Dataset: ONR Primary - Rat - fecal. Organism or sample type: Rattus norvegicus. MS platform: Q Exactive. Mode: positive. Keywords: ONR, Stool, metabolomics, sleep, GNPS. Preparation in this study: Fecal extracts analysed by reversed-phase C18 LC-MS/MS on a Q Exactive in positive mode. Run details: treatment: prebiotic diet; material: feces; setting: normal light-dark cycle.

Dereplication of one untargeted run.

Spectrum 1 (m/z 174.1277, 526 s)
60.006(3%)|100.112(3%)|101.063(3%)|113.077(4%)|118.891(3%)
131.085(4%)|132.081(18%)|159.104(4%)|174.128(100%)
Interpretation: C12H16N+; most likely C12H15N as [M+H]+. No structure assigned. (p = 0.90).
Chance of each structure: 0.09 6-methyl-7-propan-2-yl-3H-indole, Cc1ccc2c(c1C(C)C)N=CC2 as [M+H]+ | 0.04 3-methyl-5-propan-2-yl-1H-isoindole, CC1=NCc2ccc(C(C)C)cc21 as [M+H]+ | 0.04 Pentedrone, CCCC(NC)C(=O)c1ccccc1 as [M+H-H2O]+ | 0.83 something else

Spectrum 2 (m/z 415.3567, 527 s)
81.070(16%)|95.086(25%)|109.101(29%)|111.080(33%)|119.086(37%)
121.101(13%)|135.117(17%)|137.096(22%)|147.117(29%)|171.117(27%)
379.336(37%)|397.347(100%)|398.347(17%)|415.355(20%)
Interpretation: The ion is C28H47O2+. (p = 1.00)

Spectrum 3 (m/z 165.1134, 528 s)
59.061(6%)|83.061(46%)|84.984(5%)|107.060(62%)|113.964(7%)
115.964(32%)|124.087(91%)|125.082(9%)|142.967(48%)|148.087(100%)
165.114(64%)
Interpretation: Best ion formula, uncertain: C8H13N4+. (p = 0.80)

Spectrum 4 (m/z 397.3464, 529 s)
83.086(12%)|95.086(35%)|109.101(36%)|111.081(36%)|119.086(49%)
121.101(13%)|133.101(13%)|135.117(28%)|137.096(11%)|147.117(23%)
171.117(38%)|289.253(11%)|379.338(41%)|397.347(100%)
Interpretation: Main product ions: 379.338 C28H43+, 171.117 C13H15+, 119.086 C9H11+. The ion is C28H45O+. Likely class: Steroids and steroid derivatives. (p = 1.00)

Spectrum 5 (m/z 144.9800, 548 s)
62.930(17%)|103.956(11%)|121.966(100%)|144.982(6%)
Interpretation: Unassigned.

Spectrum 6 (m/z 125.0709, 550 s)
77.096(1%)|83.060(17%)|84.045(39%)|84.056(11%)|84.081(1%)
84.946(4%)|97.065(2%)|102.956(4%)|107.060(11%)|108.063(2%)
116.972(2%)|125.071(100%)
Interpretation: The ion is C6H9N2O+. (p = 0.99)

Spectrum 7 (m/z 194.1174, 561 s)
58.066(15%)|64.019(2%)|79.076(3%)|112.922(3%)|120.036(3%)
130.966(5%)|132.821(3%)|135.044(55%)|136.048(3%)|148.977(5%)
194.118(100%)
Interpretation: C11H16NO2+; most likely C11H15NO2 as [M+H]+. No structure assigned. (p = 0.95).
Chance of each structure for C11H15NO2 [M+H]+: 0.10 1,3-Benzodioxolylbutanamine, CCC(N)Cc1ccc2c(c1)OCO2 | 0.03 CNC(C)Cc1cccc(C(=O)O)c1 (in silico) | 0.87 something else

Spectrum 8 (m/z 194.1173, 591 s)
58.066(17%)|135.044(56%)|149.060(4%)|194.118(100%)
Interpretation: Peaks explained: 149.060 C9H9O2+, 135.044 C8H7O2+, 58.066 C3H8N+. C11H16NO2+; most likely C11H15NO2 as [M+H]+. No structure assigned. (p = 0.94).
Chance of each structure for C11H15NO2 [M+H]+: 0.09 1,3-Benzodioxolylbutanamine, CCC(N)Cc1ccc2c(c1)OCO2 | 0.05 3-[[ethyl(methyl)amino]methyl]benzoic acid, CCN(C)Cc1cccc(C(=O)O)c1 | 0.04 CNC(C)Cc1cccc(C(=O)O)c1 (in silico) | 0.82 something else
